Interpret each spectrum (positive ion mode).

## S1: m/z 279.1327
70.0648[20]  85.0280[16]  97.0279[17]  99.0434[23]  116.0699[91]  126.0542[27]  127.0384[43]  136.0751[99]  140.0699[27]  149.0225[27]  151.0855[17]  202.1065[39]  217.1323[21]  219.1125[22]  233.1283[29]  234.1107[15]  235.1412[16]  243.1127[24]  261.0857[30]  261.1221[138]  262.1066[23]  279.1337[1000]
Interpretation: Tentative composition C14H19N2O4+. (p = 0.81). RT = 1.9 min.
Fragment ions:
70.0648 C4H8N+
85.0280 C4H5O2+
97.0279 C5H5O2+
99.0434 C5H7O2+
116.0699 C5H10NO2+
126.0542 C6H8NO2+
127.0384 C6H7O3+
136.0751 C8H10NO+
140.0699 C7H10NO2+
149.0225 C8H5O3+
151.0855 C8H11N2O+
202.1065 C9H16NO4+ (loss of C5H3N)
217.1323 C13H17N2O+ (loss of CH2O3)
219.1125 C12H15N2O2+ (loss of C2H4O2)
234.1107 C13H16NO3+ (loss of CH3NO)
261.1221 C14H17N2O3+ (loss of H2O)
262.1066 C14H16NO4+ (loss of NH3)
279.1337 C14H19N2O4+ (precursor)

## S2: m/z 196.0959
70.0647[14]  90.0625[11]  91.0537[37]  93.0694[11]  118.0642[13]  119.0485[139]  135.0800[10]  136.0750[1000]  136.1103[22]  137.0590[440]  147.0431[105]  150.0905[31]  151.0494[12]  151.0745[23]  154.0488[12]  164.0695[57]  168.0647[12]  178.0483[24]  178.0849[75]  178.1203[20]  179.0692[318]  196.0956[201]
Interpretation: [M+H]+ of Tyrosine methyl ester (C10H13NO3); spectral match. COC(=O)C(N)Cc1ccc(O)cc1. RT = 2.0 min.
Fragment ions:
91.0537 C7H7+ benzyl/tropylium
119.0485 C8H7O+ (loss of C2H7NO2)
136.0750 C8H10NO+ tyrosine immonium
137.0590 C8H9O2+ (loss of C2H5NO)
147.0431 C9H7O2+ (loss of CH7NO)
151.0745 C9H11O2+ (loss of CH3NO)
179.0692 C10H11O3+ (loss of NH3)
196.0956 C10H14NO3+ (precursor)

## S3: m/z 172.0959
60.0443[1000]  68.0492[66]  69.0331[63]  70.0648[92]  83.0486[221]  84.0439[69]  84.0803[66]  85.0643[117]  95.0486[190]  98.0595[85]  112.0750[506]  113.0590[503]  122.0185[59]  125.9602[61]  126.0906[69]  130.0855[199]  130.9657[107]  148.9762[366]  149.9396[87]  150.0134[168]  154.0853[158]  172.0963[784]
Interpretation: Composition C8H14NO3+; not identified further. (p = 0.98). RT = 2.0 min.
Fragment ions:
60.0443 C2H6NO+
68.0492 C4H6N+
69.0331 C4H5O+
70.0648 C4H8N+
83.0486 C5H7O+ (loss of C3H7NO2)
84.0439 C4H6NO+ (loss of C4H8O2)
84.0803 C5H10N+ (loss of C3H4O3)
85.0643 C5H9O+ (loss of C3H5NO2)
95.0486 C6H7O+ (loss of C2H7NO2)
98.0595 C5H8NO+ (loss of C3H6O2)
112.0750 C6H10NO+ (loss of C2H4O2)
113.0590 C6H9O2+ (loss of C2H5NO)
126.0906 C7H12NO+ (loss of CH2O2)
130.0855 C6H12NO2+ (loss of C2H2O)
154.0853 C8H12NO2+ (loss of H2O)
172.0963 C8H14NO3+ (precursor)

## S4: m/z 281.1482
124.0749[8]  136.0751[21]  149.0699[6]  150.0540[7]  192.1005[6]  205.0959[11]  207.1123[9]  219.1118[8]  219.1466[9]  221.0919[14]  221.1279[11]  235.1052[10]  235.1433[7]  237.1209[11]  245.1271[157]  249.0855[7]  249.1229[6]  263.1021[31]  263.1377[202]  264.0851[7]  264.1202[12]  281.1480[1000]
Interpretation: Composition C14H21N2O4+; not identified further. (p = 0.99). RT = 2.0 min.
Fragment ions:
136.0751 C8H10NO+
205.0959 C11H13N2O2+ (loss of C3H8O2)
207.1123 C11H15N2O2+ (loss of C3H6O2)
221.1279 C12H17N2O2+ (loss of C2H4O2)
245.1271 C14H17N2O2+ (loss of 2 H2O)
263.1377 C14H19N2O3+ (loss of H2O)
281.1480 C14H21N2O4+ (precursor)
Candidates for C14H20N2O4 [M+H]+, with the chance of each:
NCCCC(NC(Cc1ccccc1)C(=O)O)C(=O)O, p=0.16
2,5-bis(propylamino)terephthalic acid, CCCNc1cc(C(=O)O)c(NCCC)cc1C(=O)O, p=0.09
other, p=0.75

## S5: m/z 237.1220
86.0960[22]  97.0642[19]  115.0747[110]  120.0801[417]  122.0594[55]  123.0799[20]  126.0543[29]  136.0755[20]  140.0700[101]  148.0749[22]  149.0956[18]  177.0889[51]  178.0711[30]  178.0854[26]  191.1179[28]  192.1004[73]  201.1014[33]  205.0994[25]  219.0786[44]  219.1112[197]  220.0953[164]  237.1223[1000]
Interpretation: Composition C12H17N2O3+; not identified further. (p = 0.99). RT = 2.0 min.
Fragment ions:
86.0960 C5H12N+
97.0642 C6H9O+
115.0747 C6H11O2+
120.0801 C8H10N+
122.0594 C7H8NO+
123.0799 C8H11O+
126.0543 C6H8NO2+
136.0755 C8H10NO+
140.0700 C7H10NO2+ (loss of C5H7NO)
148.0749 C9H10NO+ (loss of C3H7NO2)
149.0956 C10H13O+ (loss of C2H4N2O2)
178.0854 C10H12NO2+ (loss of C2H5NO)
192.1004 C11H14NO2+ (loss of CH3NO)
201.1014 C12H13N2O+ (loss of 2 H2O)
219.1112 C12H15N2O2+ (loss of H2O)
220.0953 C12H14NO3+ (loss of NH3)
237.1223 C12H17N2O3+ (precursor)

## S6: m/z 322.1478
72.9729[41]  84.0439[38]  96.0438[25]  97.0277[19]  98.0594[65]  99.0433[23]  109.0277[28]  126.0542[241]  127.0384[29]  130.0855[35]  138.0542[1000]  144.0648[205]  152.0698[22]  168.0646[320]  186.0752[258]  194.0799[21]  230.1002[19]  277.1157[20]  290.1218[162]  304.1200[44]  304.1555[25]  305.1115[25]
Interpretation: Likely formula C13H23NO8 ([M+H]+, ion C13H24NO8+). (p = 0.98). RT = 2.1 min.
Fragment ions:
98.0594 C5H8NO+
126.0542 C6H8NO2+
138.0542 C7H8NO2+
144.0648 C6H10NO3+
168.0646 C8H10NO3+
186.0752 C8H12NO4+
290.1218 C12H20NO7+ (loss of CH4O)
Candidates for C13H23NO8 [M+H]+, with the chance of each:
COC(=O)C(C)OC1C(O)C(CO)OC(OC)C1NC(C)=O, p=0.30
CC(=O)NC1C(OCCCCC(=O)O)OC(CO)C(O)C1O, p=0.03
other, p=0.67

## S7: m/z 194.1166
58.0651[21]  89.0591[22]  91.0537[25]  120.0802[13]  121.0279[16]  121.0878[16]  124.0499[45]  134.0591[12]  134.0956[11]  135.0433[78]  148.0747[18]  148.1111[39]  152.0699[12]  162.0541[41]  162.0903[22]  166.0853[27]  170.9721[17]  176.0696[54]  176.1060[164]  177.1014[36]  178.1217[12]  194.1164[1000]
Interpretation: Composition C11H16NO2+; not identified further. (p = 1.00). RT = 2.1 min.
Fragment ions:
58.0651 C3H8N+
91.0537 C7H7+
120.0802 C8H10N+ (loss of C3H6O2)
121.0279 C7H5O2+ (loss of C4H11N)
134.0591 C8H8NO+ (loss of C3H8O)
134.0956 C9H12N+ (loss of C2H4O2)
135.0433 C8H7O2+ (loss of C3H9N)
148.0747 C9H10NO+ (loss of C2H6O)
148.1111 C10H14N+ (loss of CH2O2)
152.0699 C8H10NO2+ (loss of C3H6)
162.0903 C10H12NO+ (loss of CH4O)
166.0853 C9H12NO2+ (loss of C2H4)
176.1060 C11H14NO+ (loss of H2O)
194.1164 C11H16NO2+ (precursor)

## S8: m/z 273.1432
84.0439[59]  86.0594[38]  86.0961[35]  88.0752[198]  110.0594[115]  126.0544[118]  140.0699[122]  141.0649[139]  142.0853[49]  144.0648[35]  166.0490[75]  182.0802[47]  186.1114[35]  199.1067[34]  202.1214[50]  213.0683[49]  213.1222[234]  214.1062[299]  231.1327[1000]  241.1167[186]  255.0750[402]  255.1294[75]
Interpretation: Composition C12H21N2O5+; not identified further. (p = 0.99). RT = 2.1 min.
Fragment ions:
84.0439 C4H6NO+
88.0752 C4H10NO+
110.0594 C6H8NO+
126.0544 C6H8NO2+
140.0699 C7H10NO2+
141.0649 C6H9N2O2+
142.0853 C7H12NO2+
182.0802 C9H12NO3+ (loss of C3H9NO2)
213.1222 C10H17N2O3+ (loss of C2H4O2)
214.1062 C10H16NO4+ (loss of C2H5NO)
231.1327 C10H19N2O4+ (loss of C2H2O)
241.1167 C11H17N2O4+ (loss of CH4O)

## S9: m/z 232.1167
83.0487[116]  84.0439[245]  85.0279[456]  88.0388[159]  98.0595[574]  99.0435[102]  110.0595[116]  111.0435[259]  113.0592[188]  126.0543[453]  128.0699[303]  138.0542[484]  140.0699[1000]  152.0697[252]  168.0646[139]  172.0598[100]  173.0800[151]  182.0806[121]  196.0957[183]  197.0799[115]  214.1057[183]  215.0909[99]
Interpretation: Composition C10H18NO5+; not identified further. (p = 1.00). RT = 2.1 min.
Fragment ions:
83.0487 C5H7O+
84.0439 C4H6NO+
85.0279 C4H5O2+
88.0388 C3H6NO2+
98.0595 C5H8NO+
99.0435 C5H7O2+
110.0595 C6H8NO+
111.0435 C6H7O2+
113.0592 C6H9O2+
126.0543 C6H8NO2+
128.0699 C6H10NO2+
138.0542 C7H8NO2+ (loss of C3H10O3)
140.0699 C7H10NO2+ (loss of C3H8O3)
152.0697 C8H10NO2+ (loss of C2H8O3)
168.0646 C8H10NO3+ (loss of C2H8O2)
172.0598 C7H10NO4+ (loss of C3H8O)
173.0800 C8H13O4+ (loss of C2H5NO)
182.0806 C9H12NO3+ (loss of CH6O2)
196.0957 C10H14NO3+ (loss of 2 H2O)
197.0799 C10H13O4+ (loss of H2O + NH3)
214.1057 C10H16NO4+ (loss of H2O)
215.0909 C10H15O5+ (loss of NH3)

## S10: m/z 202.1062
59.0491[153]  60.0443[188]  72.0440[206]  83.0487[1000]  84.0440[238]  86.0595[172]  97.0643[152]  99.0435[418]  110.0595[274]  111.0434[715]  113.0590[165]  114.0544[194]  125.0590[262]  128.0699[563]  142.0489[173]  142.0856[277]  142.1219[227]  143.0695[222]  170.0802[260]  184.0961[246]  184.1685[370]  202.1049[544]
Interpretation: Composition C9H16NO4+; not identified further. (p = 1.00). RT = 2.1 min.
Fragment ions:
59.0491 C3H7O+
60.0443 C2H6NO+
72.0440 C3H6NO+
83.0487 C5H7O+
84.0440 C4H6NO+
86.0595 C4H8NO+
97.0643 C6H9O+
99.0435 C5H7O2+
110.0595 C6H8NO+ (loss of C3H8O3)
111.0434 C6H7O2+ (loss of C3H9NO2)
113.0590 C6H9O2+ (loss of C3H7NO2)
114.0544 C5H8NO2+ (loss of C4H8O2)
125.0590 C7H9O2+ (loss of C2H7NO2)
128.0699 C6H10NO2+ (loss of C3H6O2)
142.0489 C6H8NO3+ (loss of C3H8O)
142.0856 C7H12NO2+ (loss of C2H4O2)
143.0695 C7H11O3+ (loss of C2H5NO)
170.0802 C8H12NO3+ (loss of CH4O)
184.0961 C9H14NO3+ (loss of H2O)
202.1049 C9H16NO4+ (precursor)

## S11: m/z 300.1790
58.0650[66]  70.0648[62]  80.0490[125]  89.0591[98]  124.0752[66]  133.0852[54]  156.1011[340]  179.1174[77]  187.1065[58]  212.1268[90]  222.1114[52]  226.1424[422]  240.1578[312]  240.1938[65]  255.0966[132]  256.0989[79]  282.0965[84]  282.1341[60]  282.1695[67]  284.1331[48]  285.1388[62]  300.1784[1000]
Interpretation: Composition C15H26NO5+; not identified further. (p = 0.99). RT = 2.1 min.
Fragment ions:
58.0650 C3H8N+
70.0648 C4H8N+
80.0490 C5H6N+
89.0591 C4H9O2+
124.0752 C7H10NO+
133.0852 C6H13O3+
156.1011 C8H14NO2+
212.1268 C11H18NO3+ (loss of C4H8O2)
222.1114 C12H16NO3+ (loss of C3H10O2)
226.1424 C12H20NO3+ (loss of C3H6O2)
240.1578 C13H22NO3+ (loss of C2H4O2)
300.1784 C15H26NO5+ (precursor)

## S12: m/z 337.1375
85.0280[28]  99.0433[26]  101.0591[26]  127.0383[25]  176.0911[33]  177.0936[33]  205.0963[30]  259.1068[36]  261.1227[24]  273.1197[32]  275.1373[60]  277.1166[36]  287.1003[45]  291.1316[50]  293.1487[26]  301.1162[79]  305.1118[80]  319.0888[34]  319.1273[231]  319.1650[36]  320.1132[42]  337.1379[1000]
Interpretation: Likely formula C16H20N2O6 ([M+H]+, ion C16H21N2O6+). (p = 0.73). RT = 2.1 min.
Fragment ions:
85.0280 C4H5O2+
99.0433 C5H7O2+
101.0591 C5H9O2+
127.0383 C6H7O3+
176.0911 C7H14NO4+
205.0963 C11H13N2O2+
259.1068 C14H15N2O3+ (loss of C2H6O3)
261.1227 C14H17N2O3+ (loss of C2H4O3)
273.1197 C12H19NO6+•
275.1373 C15H19N2O3+ (loss of CH2O3)
277.1166 C14H17N2O4+ (loss of C2H4O2)
287.1003 C15H15N2O4+ (loss of CH6O2)
291.1316 C15H19N2O4+ (loss of CH2O2)
293.1487 C15H21N2O4+ (loss of CO2)
301.1162 C16H17N2O4+ (loss of 2 H2O)
305.1118 C15H17N2O5+ (loss of CH4O)
319.1273 C16H19N2O5+ (loss of H2O)
337.1379 C16H21N2O6+ (precursor)

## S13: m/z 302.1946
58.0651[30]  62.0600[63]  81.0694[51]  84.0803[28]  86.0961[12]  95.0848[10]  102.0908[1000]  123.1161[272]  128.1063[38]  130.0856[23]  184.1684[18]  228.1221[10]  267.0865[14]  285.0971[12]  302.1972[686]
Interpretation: No confident match or formula. RT = 2.2 min

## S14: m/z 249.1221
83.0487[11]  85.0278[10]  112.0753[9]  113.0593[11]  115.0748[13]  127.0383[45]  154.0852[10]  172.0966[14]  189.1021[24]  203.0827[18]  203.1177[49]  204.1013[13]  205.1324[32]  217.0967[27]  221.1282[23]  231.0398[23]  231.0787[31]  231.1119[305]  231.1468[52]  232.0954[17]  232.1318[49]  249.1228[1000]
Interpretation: Composition C13H17N2O3+; not identified further. (p = 0.92). RT = 2.2 min.
Fragment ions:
115.0748 C6H11O2+
127.0383 C6H7O3+
172.0966 C8H14NO3+ (loss of C5H3N)
189.1021 C11H13N2O+ (loss of C2H4O2)
203.1177 C12H15N2O+ (loss of CH2O2)
204.1013 C12H14NO2+ (loss of CH3NO)
205.1324 C12H17N2O+ (loss of CO2)
217.0967 C12H13N2O2+ (loss of CH4O)
221.1282 C12H17N2O2+ (loss of CO)
231.1119 C13H15N2O2+ (loss of H2O)
232.0954 C13H14NO3+ (loss of NH3)
249.1228 C13H17N2O3+ (precursor)

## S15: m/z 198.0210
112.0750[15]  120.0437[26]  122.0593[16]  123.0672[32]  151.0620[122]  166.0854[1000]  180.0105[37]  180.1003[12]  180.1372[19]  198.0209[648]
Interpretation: Unknown. RT = 2.2 min

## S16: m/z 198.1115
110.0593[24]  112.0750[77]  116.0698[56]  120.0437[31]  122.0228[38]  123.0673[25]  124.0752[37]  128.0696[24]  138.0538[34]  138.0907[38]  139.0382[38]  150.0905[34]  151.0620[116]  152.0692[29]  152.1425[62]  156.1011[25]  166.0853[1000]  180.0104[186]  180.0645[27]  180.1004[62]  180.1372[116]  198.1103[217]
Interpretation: Likely formula C10H15NO3 ([M+H]+, ion C10H16NO3+). (p = 0.93). RT = 2.3 min.
Fragment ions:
112.0750 C6H10NO+ (loss of C4H6O2)
116.0698 C5H10NO2+ (loss of C5H6O)
151.0620 C8H9NO2+•
166.0853 C9H12NO2+ (loss of CH4O)
180.1004 C10H14NO2+ (loss of H2O)
198.1103 C10H16NO3+ (precursor)

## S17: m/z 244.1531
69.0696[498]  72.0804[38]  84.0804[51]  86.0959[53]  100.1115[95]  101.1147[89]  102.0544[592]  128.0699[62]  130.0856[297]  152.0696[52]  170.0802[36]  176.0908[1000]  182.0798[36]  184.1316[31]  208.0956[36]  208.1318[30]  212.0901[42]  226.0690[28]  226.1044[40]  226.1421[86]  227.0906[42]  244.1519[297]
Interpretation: Composition C12H22NO4+; not identified further. (p = 1.00). RT = 2.3 min.
Fragment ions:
69.0696 C5H9+
84.0804 C5H10N+
86.0959 C5H12N+
100.1115 C6H14N+
102.0544 C4H8NO2+
128.0699 C6H10NO2+
130.0856 C6H12NO2+
176.0908 C7H14NO4+ (loss of C5H8)
226.1421 C12H20NO3+ (loss of H2O)
244.1519 C12H22NO4+ (precursor)

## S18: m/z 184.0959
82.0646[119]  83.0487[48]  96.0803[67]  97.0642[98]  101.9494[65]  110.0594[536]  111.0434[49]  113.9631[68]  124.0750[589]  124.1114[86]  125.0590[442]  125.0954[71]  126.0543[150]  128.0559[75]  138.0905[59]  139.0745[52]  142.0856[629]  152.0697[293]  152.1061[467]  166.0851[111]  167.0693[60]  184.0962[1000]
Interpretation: Composition C9H14NO3+; not identified further. (p = 0.99). RT = 2.3 min.
Fragment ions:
82.0646 C5H8N+
83.0487 C5H7O+
96.0803 C6H10N+ (loss of C3H4O3)
97.0642 C6H9O+ (loss of C3H5NO2)
110.0594 C6H8NO+ (loss of C3H6O2)
111.0434 C6H7O2+ (loss of C3H7NO)
124.0750 C7H10NO+ (loss of C2H4O2)
125.0590 C7H9O2+ (loss of C2H5NO)
125.0954 C8H13O+ (loss of CHNO2)
126.0543 C6H8NO2+ (loss of C3H6O)
138.0905 C8H12NO+ (loss of CH2O2)
139.0745 C8H11O2+ (loss of CH3NO)
142.0856 C7H12NO2+ (loss of C2H2O)
152.0697 C8H10NO2+ (loss of CH4O)
166.0851 C9H12NO2+ (loss of H2O)
167.0693 C9H11O3+ (loss of NH3)
184.0962 C9H14NO3+ (precursor)

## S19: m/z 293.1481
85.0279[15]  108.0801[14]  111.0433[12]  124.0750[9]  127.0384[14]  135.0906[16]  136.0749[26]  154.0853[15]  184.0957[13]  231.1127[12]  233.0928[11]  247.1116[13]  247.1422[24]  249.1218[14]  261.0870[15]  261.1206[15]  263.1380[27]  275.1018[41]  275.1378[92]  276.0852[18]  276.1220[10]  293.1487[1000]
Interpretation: Composition C15H21N2O4+; not identified further. (p = 0.97). RT = 2.3 min.
Fragment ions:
85.0279 C4H5O2+
108.0801 C7H10N+
111.0433 C6H7O2+
124.0750 C7H10NO+
127.0384 C6H7O3+
135.0906 C8H11N2+
136.0749 C8H10NO+
154.0853 C8H12NO2+
184.0957 C9H14NO3+
247.1422 C14H19N2O2+ (loss of CH2O2)
249.1218 C13H17N2O3+ (loss of C2H4O)
263.1380 C14H19N2O3+ (loss of CH2O)
275.1378 C15H19N2O3+ (loss of H2O)
276.1220 C15H18NO4+ (loss of NH3)
293.1487 C15H21N2O4+ (precursor)

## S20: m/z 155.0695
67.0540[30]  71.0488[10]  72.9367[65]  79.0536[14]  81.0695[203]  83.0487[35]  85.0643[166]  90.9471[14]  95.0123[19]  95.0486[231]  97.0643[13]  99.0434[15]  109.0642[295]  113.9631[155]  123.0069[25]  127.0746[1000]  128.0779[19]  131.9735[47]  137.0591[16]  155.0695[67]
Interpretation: Composition C8H11O3+; not identified further. (p = 1.00). RT = 2.3 min.
Fragment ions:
81.0695 C6H9+ (loss of C2H2O3)
85.0643 C5H9O+ (loss of C3H2O2)
95.0486 C6H7O+ (loss of C2H4O2)
109.0642 C7H9O+ (loss of CH2O2)
127.0746 C7H11O2+ (loss of CO)
155.0695 C8H11O3+ (precursor)

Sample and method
Listed for the study as a whole: environmental samples, Synechococcus
Instrument: Q Exactive Plus
Preparation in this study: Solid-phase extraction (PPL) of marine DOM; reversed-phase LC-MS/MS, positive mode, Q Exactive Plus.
Sample metadata: method: positive mode MS2, Q Exactive Plus; material: marine dissolved organic matter
Title: DOM Inter-Laboratory-LCMS-2021-Lab030
